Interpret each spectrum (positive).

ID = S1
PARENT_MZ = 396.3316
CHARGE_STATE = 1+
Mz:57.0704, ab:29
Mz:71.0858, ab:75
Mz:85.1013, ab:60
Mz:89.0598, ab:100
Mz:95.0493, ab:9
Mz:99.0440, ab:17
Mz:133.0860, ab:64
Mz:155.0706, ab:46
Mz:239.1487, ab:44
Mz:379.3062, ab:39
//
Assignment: Likely formula C20H42O6 ([M+NH4]+, ion C20H46NO6+). Class: Organooxygen compounds. It comes off at 5.8 min.
Fragment ions: 57.0704 = C4H9+; 71.0858 = C5H11+; 85.1013 = C6H13+; 89.0598 = C4H9O2+; 95.0493 = C6H7O+; 99.0440 = C5H7O2+; 133.0860 = C6H13O3+; 155.0706 = C8H11O3+; 239.1487 = C10H23O6+ (C10H23N lost); 379.3062 = C20H43O6+ (NH3 lost)
Chance of each structure for C20H42O6 [M+NH4]+: 2-[2-[2-[2-(2-decoxyethoxy)ethoxy]ethoxy]ethoxy]ethanol, CCCCCCCCCCOCCOCCOCCOCCOCCO: 0.52; CCCCC(C)CCCCOCCOCCOCCOCCOCCO: 0.06; CCCCCCC(C)CCOCCOCCOCCOCCOCCO: 0.05; CC(C)CCCCCCCOCCOCCOCCOCCOCCO: 0.04; CCCCCC(C)CCCOCCOCCOCCOCCOCCO: 0.04; not listed: 0.29

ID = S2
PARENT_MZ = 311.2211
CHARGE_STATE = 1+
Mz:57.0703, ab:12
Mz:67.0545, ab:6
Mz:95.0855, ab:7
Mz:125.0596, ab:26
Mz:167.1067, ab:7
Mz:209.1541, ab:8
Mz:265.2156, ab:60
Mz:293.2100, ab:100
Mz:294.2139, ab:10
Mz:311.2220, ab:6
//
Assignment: Ion formula C18H31O4+; adduct and structure open. It comes off at 5.7 min.
Fragment ions: 57.0703 = C4H9+; 67.0545 = C5H7+; 95.0855 = C7H11+; 125.0596 = C7H9O2+ (C11H22O2 lost); 167.1067 = C10H15O2+ (C8H16O2 lost); 209.1541 = C13H21O2+ (C5H10O2 lost); 265.2156 = C17H29O2+ (CH2O2 lost); 293.2100 = C18H29O3+ (H2O lost); 311.2220 = precursor

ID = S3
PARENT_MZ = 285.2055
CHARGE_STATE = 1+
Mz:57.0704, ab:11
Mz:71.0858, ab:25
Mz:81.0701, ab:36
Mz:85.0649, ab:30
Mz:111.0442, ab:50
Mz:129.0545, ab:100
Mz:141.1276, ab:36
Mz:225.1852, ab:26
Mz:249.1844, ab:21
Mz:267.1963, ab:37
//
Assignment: Likely formula C16H28O4 ([M+H]+, ion C16H29O4+). It comes off at 5.7 min.
Fragment ions: 57.0704 = C4H9+; 71.0858 = C5H11+; 81.0701 = C6H9+; 85.0649 = C5H9O+; 111.0442 = C6H7O2+ (C10H22O2 lost); 129.0545 = C6H9O3+ (C10H20O lost); 141.1276 = C9H17O+ (C7H12O3 lost); 225.1852 = C14H25O2+ (C2H4O2 lost); 249.1844 = C16H25O2+ (2 H2O lost); 267.1963 = C16H27O3+ (H2O lost)
Chance of each structure for C16H28O4 [M+H]+: CCCCCCCCC(=O)CC(=O)CCCCC(=O)O (in silico): 0.18; not listed: 0.82

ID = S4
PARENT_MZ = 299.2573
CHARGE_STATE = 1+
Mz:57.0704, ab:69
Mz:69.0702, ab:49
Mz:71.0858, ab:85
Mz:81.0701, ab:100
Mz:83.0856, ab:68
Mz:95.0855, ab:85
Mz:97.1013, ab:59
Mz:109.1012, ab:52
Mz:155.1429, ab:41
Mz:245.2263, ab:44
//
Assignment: Likely formula C18H34O3 ([M+H]+, ion C18H35O3+). Class: Fatty Acyls. It comes off at 5.9 min.
Fragment ions: 57.0704 = C4H9+; 69.0702 = C5H9+; 71.0858 = C5H11+; 81.0701 = C6H9+; 83.0856 = C6H11+; 95.0855 = C7H11+; 97.1013 = C7H13+; 109.1012 = C8H13+ (C10H22O3 lost); 155.1429 = C10H19O+ (C8H16O2 lost); 245.2263 = C18H29+ (3 H2O lost)
Chance of each structure for C18H34O3 [M+H]+: 9-Oxooctadecanoic acid, CCCCCCCCCC(=O)CCCCCCCC(=O)O: 0.46; 10-Oxooctadecanoic acid, CCCCCCCCC(=O)CCCCCCCCC(=O)O: 0.05; FA 18:1+1O, CCCCCCCCC1OC1CCCCCCCC(=O)O: 0.04; not listed: 0.45

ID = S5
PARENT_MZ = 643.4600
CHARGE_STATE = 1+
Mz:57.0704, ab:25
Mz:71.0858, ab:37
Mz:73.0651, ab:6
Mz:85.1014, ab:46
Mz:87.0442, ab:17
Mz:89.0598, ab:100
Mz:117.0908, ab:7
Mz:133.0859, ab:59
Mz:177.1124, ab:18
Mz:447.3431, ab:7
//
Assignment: Likely formula C32H66O12 ([M+H]+, ion C32H67O12+). Class: Organooxygen compounds. It comes off at 6.0 min.
Fragment ions: 57.0704 = C4H9+; 71.0858 = C5H11+; 73.0651 = C4H9O+; 85.1014 = C6H13+; 87.0442 = C4H7O2+; 89.0598 = C4H9O2+; 117.0908 = C6H13O2+; 133.0859 = C6H13O3+; 177.1124 = C8H17O4+
Chance of each structure for C32H66O12 [M+H]+: CCCCCCCCCCOCCOCCOCCOCCOCCOCCOCCOCCOCCOCCOCCO: 0.49; not listed: 0.51

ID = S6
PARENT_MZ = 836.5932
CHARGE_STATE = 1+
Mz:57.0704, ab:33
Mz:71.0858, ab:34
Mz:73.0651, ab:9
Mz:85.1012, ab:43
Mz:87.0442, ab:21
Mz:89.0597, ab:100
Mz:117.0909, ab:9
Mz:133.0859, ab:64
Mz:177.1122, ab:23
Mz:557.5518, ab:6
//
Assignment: Likely formula C40H82O16 ([M+NH4]+, ion C40H86NO16+). Class: Organooxygen compounds. It comes off at 6.0 min.
Fragment ions: 57.0704 = C4H9+; 71.0858 = C5H11+; 73.0651 = C4H9O+; 85.1012 = C6H13+; 87.0442 = C4H7O2+; 89.0597 = C4H9O2+; 117.0909 = C6H13O2+; 133.0859 = C6H13O3+; 177.1122 = C8H17O4+; 557.5518 = C35H73O4+
Chance of each structure for C40H82O16 [M+NH4]+: CCCCCCCCCCOCCOCCOCCOCCOCCOCCOCCOCCOCCOCCOCCOCCOCCOCCOCCO: 0.48; not listed: 0.52

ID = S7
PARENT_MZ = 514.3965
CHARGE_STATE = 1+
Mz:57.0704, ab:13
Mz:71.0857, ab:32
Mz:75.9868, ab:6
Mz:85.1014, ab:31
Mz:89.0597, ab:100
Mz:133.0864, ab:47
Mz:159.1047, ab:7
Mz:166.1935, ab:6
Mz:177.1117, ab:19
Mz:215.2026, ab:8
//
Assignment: Likely formula C25H52O9 ([M+NH4]+, ion C25H56NO9+). Class: Organooxygen compounds. It comes off at 5.8 min.
Fragment ions: 57.0704 = C4H9+; 71.0857 = C5H11+; 85.1014 = C6H13+; 89.0597 = C4H9O2+; 133.0864 = C6H13O3+; 177.1117 = C8H17O4+
Chance of each structure for C25H52O9 [M+NH4]+: CCCCCCCCCOCCOCCOCCOCCOCCOCCOCCOCCO: 0.46; CC(C)CCCCCCOCCOCCOCCOCCOCCOCCOCCOCCO (in silico): 0.03; not listed: 0.51

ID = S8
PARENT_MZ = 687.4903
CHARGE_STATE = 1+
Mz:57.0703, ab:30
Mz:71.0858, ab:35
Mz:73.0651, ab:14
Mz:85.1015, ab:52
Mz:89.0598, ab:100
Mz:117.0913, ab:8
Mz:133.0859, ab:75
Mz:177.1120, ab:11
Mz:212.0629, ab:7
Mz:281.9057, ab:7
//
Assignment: Ion formula C34H71O13+; adduct and structure open. Class: Organooxygen compounds. It comes off at 6.0 min.
Fragment ions: 57.0703 = C4H9+; 71.0858 = C5H11+; 73.0651 = C4H9O+; 85.1015 = C6H13+; 89.0598 = C4H9O2+; 117.0913 = C6H13O2+; 133.0859 = C6H13O3+; 177.1120 = C8H17O4+

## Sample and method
Organism or sample type: Homo sapiens
Acquired on: Q Exactive
Material: saliva
Extract: 80% methanol
Time: waking
Project: SEED - Saliva Dataset
